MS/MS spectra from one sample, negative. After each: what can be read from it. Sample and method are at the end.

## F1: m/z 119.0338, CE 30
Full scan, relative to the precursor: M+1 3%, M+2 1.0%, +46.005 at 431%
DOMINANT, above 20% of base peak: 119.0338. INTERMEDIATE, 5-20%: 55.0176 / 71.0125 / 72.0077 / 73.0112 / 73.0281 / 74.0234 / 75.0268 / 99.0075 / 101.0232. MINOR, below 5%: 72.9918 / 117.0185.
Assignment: Composition C4H7O4-; not identified further. RT 8.2 min.
Peaks:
  119.0338 C4H7O4- (precursor)
  101.0232 C4H5O3- loss of H2O
  73.0281 C3H5O2- loss of CH2O2
  72.9918 C2HO3- loss of C2H6O
  71.0125 C3H3O2- loss of CH4O2
  55.0176 C3H3O- loss of CH2O2 + H2O

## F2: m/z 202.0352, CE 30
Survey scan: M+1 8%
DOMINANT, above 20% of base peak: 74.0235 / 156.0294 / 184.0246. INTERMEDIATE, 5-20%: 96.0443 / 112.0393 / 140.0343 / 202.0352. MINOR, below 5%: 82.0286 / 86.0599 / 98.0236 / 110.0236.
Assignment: Composition C7H8NO6-; not identified further. Likely class: Carboxylic acids and derivatives. RT 8.2 min.
Peaks:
  202.0352 C7H8NO6- (precursor)
  184.0246 C7H6NO5- loss of H2O
  156.0294 C6H6NO4- loss of CH2O2
  140.0343 C6H6NO3- loss of CH2O3
  112.0393 C5H6NO2- loss of C2H2O4
  110.0236 C5H4NO2- loss of C2H4O4
  98.0236 C4H4NO2-
  96.0443 C5H6NO-
  86.0599 C4H8NO-
  82.0286 C4H4NO-
  74.0235 C2H4NO2-

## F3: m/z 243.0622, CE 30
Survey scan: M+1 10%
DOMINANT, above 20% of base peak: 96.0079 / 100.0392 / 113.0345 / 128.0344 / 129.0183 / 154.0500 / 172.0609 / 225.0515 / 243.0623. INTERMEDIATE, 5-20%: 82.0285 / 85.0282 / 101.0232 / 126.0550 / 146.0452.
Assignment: C9H11N2O6-; most likely C9H12N2O6 as [M-H]-. No structure assigned. Likely class: Carboxylic acids and derivatives. RT 8.2 min.
Peaks:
  243.0623 C9H11N2O6- (precursor)
  172.0609 C7H10NO4- loss of C2HNO2
  154.0500 C7H8NO3- loss of C2H3NO3
  146.0452 C5H8NO4- loss of C4H3NO2
  129.0183 C5H5O4-
  128.0344 C5H6NO3-
  126.0550 C6H8NO2-
  113.0345 C4H5N2O2-
  101.0232 C4H5O3-
  100.0392 C4H6NO2-
  96.0079 C4H2NO2-
  85.0282 C4H5O2-
  82.0285 C4H4NO-

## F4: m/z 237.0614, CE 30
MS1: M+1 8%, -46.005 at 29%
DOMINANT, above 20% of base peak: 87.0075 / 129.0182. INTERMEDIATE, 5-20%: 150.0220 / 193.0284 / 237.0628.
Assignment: Composition C8H13O8-; not identified further. RT 8.7 min.
Peaks:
  129.0182 C5H5O4-
  87.0075 C3H3O3-

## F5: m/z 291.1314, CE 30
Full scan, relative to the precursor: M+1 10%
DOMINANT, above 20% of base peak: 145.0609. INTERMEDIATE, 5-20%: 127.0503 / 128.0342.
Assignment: Composition C10H19N4O6-; not identified further. Likely class: Carboxylic acids and derivatives. RT 8.5 min.
Peaks:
  145.0609 C5H9N2O3-
  128.0342 C5H6NO3-
  127.0503 C5H7N2O2-

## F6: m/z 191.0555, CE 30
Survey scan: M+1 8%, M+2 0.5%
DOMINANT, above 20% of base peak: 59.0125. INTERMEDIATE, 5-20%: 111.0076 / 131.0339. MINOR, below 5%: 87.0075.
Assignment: Composition C7H11O6-; not identified further. RT 8.2 min.
Peaks:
  131.0339 C5H7O4- loss of C2H4O2
  111.0076 C5H3O3- loss of C2H8O3
  87.0075 C3H3O3-
  59.0125 C2H3O2-

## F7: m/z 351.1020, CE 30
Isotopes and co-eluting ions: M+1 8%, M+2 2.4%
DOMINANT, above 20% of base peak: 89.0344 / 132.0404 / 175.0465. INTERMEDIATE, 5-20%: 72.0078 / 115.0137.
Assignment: Composition C8H15N8O8-; not identified further. Likely class: Carboxylic acids and derivatives. RT 8.5 min.
Peaks:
  132.0404 C3H6N3O3-
  115.0137 C3H3N2O3-
  89.0344 C2H5N2O2-
  72.0078 C2H2NO2-

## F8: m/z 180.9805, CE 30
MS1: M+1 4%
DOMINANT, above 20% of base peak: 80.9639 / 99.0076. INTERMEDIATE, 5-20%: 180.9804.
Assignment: Composition C4H5O6S-; not identified further. RT 8.7 min.
Peaks:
  180.9804 C4H5O6S- (precursor)
  99.0076 C4H3O3- loss of H2O3S
  80.9639 HO3S-

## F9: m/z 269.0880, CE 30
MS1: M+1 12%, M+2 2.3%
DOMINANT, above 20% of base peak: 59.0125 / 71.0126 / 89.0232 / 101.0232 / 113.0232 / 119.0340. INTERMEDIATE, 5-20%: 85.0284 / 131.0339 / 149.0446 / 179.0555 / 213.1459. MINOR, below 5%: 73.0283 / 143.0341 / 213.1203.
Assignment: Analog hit: Perseitol | OCC(O)C(O)C(O)C(O)C(O)CO | [M-H]- | delta +58.0055 | +C2H2O2. Formula C9H18O9, [M-H]-. The scaffold is a hypothesis. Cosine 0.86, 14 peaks. RT 8.8 min.
Peaks:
  179.0555 C6H11O6- loss of C3H6O3
  149.0446 C5H9O5-
  143.0341 C6H7O4-
  131.0339 C5H7O4-
  119.0340 C4H7O4-
  113.0232 C5H5O3-
  101.0232 C4H5O3-
  89.0232 C3H5O3-
  85.0284 C4H5O2-
  73.0283 C3H5O2-
  71.0126 C3H3O2-
  59.0125 C2H3O2-

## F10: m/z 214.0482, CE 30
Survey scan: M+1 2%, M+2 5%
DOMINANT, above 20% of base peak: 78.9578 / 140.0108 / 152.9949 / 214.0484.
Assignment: Composition C5H13NO6P-; not identified further. Likely class: Glycerophospholipids. RT 8.7 min.
Peaks:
  214.0484 C5H13NO6P- (precursor)
  152.9949 C3H6O5P- loss of C2H7NO
  140.0108 C2H7NO4P- loss of C3H6O2
  78.9578 O3P-

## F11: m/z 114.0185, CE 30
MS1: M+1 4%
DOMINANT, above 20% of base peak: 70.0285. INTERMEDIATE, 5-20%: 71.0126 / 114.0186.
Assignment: C4H4NO3-; most likely C4H5NO3 as [M-H]-. No structure assigned. RT 8.6 min.
Peaks:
  114.0186 C4H4NO3- (precursor)
  71.0126 C3H3O2- loss of HNCO
  70.0285 C3H4NO- loss of CO2
Structure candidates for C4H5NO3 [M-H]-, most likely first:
  Maleamic acid, NC(=O)C=CC(=O)O (0.32)
  4-oxoazetidine-2-carboxylic acid, O=C1CC(C(=O)O)N1 (0.04)
  none of these (0.64)

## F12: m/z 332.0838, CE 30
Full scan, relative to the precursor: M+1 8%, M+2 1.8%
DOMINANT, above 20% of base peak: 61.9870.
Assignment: Composition C9H18NO12-; not identified further. RT 8.8 min.

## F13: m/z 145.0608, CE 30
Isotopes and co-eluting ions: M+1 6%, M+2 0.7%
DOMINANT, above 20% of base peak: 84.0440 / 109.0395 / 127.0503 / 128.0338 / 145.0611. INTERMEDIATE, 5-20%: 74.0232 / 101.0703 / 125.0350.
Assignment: Level 2: Glutamine | C5H10N2O3 | [M-H]- | N=C(O)CCC(N)C(=O)O. Belongs to Carboxylic acids and derivatives. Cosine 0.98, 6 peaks. RT 8.5 min.
Peaks:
  145.0611 C5H9N2O3- (precursor)
  128.0338 C5H6NO3- loss of NH3
  127.0503 C5H7N2O2- loss of H2O
  109.0395 C5H5N2O- loss of 2 H2O
  101.0703 C4H9N2O- loss of CO2
  84.0440 C4H6NO- loss of CH3NO2
  74.0232 C2H4NO2- glycinate

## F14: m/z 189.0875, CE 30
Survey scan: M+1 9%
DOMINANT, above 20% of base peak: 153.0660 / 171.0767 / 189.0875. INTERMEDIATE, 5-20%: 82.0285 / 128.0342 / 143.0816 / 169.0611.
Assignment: Composition C7H13N2O4-; not identified further. Likely class: Carboxylic acids and derivatives. RT 8.4 min.
Peaks:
  189.0875 C7H13N2O4- (precursor)
  171.0767 C7H11N2O3- loss of H2O
  153.0660 C7H9N2O2- loss of 2 H2O
  143.0816 C6H11N2O2- loss of CH2O2
  128.0342 C5H6NO3- loss of C2H7NO
  82.0285 C4H4NO-

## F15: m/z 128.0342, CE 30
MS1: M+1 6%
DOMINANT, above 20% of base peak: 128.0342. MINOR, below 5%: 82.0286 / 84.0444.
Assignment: Composition C5H6NO3-; not identified further. Likely class: Carboxylic acids and derivatives. RT 8.6 min.
Peaks:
  128.0342 C5H6NO3- (precursor)
  84.0444 C4H6NO- loss of CO2
  82.0286 C4H4NO- loss of CH2O2

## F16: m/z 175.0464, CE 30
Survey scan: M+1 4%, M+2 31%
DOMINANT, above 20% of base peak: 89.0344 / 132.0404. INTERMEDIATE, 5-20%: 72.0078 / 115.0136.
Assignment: C4H8N4O4, seen as [M-H]-; assigned to Allantoic acid, NC(=O)NC(NC(N)=O)C(=O)O. Likely class: Carboxylic acids and derivatives. RT 8.6 min.
Peaks:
  132.0404 C3H6N3O3- loss of HNCO
  115.0136 C3H3N2O3- loss of CH4N2O
  89.0344 C2H5N2O2- loss of C2H2N2O2
  72.0078 C2H2NO2-
Structure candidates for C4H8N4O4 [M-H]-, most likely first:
  Allantoic acid, NC(=O)NC(NC(N)=O)C(=O)O (0.91)
  none of these (0.09)

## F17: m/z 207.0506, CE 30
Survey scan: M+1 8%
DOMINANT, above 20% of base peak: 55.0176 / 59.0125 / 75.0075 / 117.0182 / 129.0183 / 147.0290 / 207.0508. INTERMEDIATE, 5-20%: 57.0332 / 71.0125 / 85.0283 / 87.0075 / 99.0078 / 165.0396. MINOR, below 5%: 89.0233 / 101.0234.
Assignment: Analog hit: Ribono-1,4-lactone | O=C1OC(CO)C(O)C1O | [M+HCOO]- | delta +14.0157 | +CH2. That gives C6H10O5 ([M+HCOO]-). Suggests one more CH2 (methylated form or homolog). The formula is firmer than the structure. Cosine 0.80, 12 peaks. RT 8.7 min.
Peaks:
  207.0508 C7H11O7- (precursor)
  147.0290 C5H7O5- loss of C2H4O2
  129.0183 C5H5O4- loss of C2H6O3
  101.0234 C4H5O3-
  99.0078 C4H3O3-
  89.0233 C3H5O3-
  85.0283 C4H5O2-
  75.0075 C2H3O3-
  71.0125 C3H3O2-
  59.0125 C2H3O2-
  57.0332 C3H5O-

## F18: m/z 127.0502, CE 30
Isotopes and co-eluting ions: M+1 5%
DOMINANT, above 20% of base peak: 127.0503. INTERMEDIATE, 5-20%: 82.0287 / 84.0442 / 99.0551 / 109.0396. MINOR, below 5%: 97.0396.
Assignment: Composition C5H7N2O2-; not identified further. RT 8.5 min.
Peaks:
  127.0503 C5H7N2O2- (precursor)
  109.0396 C5H5N2O- loss of H2O
  99.0551 C4H7N2O- loss of CO
  97.0396 C4H5N2O- loss of CH2O
  84.0442 C4H6NO- loss of HNCO
  82.0287 C4H4NO- loss of CH3NO

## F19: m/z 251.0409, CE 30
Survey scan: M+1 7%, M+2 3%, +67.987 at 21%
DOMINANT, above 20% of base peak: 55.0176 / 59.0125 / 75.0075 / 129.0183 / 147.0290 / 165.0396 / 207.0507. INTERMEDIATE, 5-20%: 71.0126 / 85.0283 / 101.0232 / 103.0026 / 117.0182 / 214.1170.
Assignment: C8H11O9-; most likely C8H12O9 as [M-H]-. No structure assigned. RT 8.6 min.
Peaks:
  207.0507 C7H11O7- loss of CO2
  165.0396 C5H9O6- loss of C3H2O3
  147.0290 C5H7O5-
  129.0183 C5H5O4-
  117.0182 C4H5O4-
  103.0026 C3H3O4-
  101.0232 C4H5O3-
  85.0283 C4H5O2-
  75.0075 C2H3O3-
  71.0126 C3H3O2-
  59.0125 C2H3O2-
  55.0176 C3H3O-

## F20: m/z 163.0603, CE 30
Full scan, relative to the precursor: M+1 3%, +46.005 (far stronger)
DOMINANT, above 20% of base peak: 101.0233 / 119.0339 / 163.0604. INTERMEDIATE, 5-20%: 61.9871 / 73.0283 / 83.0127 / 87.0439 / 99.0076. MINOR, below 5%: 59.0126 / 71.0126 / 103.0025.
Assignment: Tentative composition C6H11O5-. RT 8.3 min.
Peaks:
  163.0604 C6H11O5- (precursor)
  119.0339 C4H7O4- loss of C2H4O
  103.0025 C3H3O4- loss of C3H8O
  101.0233 C4H5O3- loss of C2H6O2
  99.0076 C4H3O3- loss of C2H8O2
  87.0439 C4H7O2- loss of C2H4O3
  83.0127 C4H3O2- loss of C2H8O3
  73.0283 C3H5O2- loss of C3H6O3
  71.0126 C3H3O2- loss of C3H8O3
  59.0126 C2H3O2-

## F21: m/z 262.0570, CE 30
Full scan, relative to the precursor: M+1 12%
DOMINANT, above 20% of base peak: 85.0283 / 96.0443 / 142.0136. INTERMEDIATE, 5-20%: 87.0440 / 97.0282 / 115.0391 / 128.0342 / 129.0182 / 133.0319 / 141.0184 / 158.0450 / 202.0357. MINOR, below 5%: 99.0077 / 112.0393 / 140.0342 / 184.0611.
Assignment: C9H12NO8-; most likely C9H13NO8 as [M-H]-. No structure assigned. RT 8.7 min.
Peaks:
  184.0611 C8H10NO4- loss of CH2O4
  158.0450 C6H8NO4-
  142.0136 C5H4NO4-
  141.0184 C6H5O4-
  140.0342 C6H6NO3-
  129.0182 C5H5O4-
  128.0342 C5H6NO3-
  115.0391 C5H7O3-
  112.0393 C5H6NO2-
  99.0077 C4H3O3-
  97.0282 C5H5O2-
  96.0443 C5H6NO-
  87.0440 C4H7O2-
  85.0283 C4H5O2-
Structure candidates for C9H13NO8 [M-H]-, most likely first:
  Ascorbalamic acid, O=C(O)C1CC(O)(C2(O)OCC(O)C2O)C(=O)N1 (0.27)
  O=C1NC(=O)C(C2OC(CO)C(O)C(O)C2O)O1 (0.05)
  none of these (0.68)

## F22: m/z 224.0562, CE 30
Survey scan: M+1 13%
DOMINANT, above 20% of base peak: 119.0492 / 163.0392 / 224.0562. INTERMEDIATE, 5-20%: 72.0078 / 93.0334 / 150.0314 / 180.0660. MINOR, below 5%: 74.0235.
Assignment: Composition C10H10NO5-; not identified further. Likely class: Carboxylic acids and derivatives. RT 8.4 min.
Peaks:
  224.0562 C10H10NO5- (precursor)
  180.0660 C9H10NO3- loss of CO2
  163.0392 C9H7O3- loss of CH3NO2
  119.0492 C8H7O-
  93.0334 C6H5O-
  74.0235 C2H4NO2-
  72.0078 C2H2NO2-

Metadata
Organism: Arabidopsis thaliana
Mass spectrometer: Thermo Q Exactive HF hybrid Orbitrap
Material: plant tissue
Method: HILIC amide, negative mode
Study: Arabidopsis Nit1 knockout metabolomics
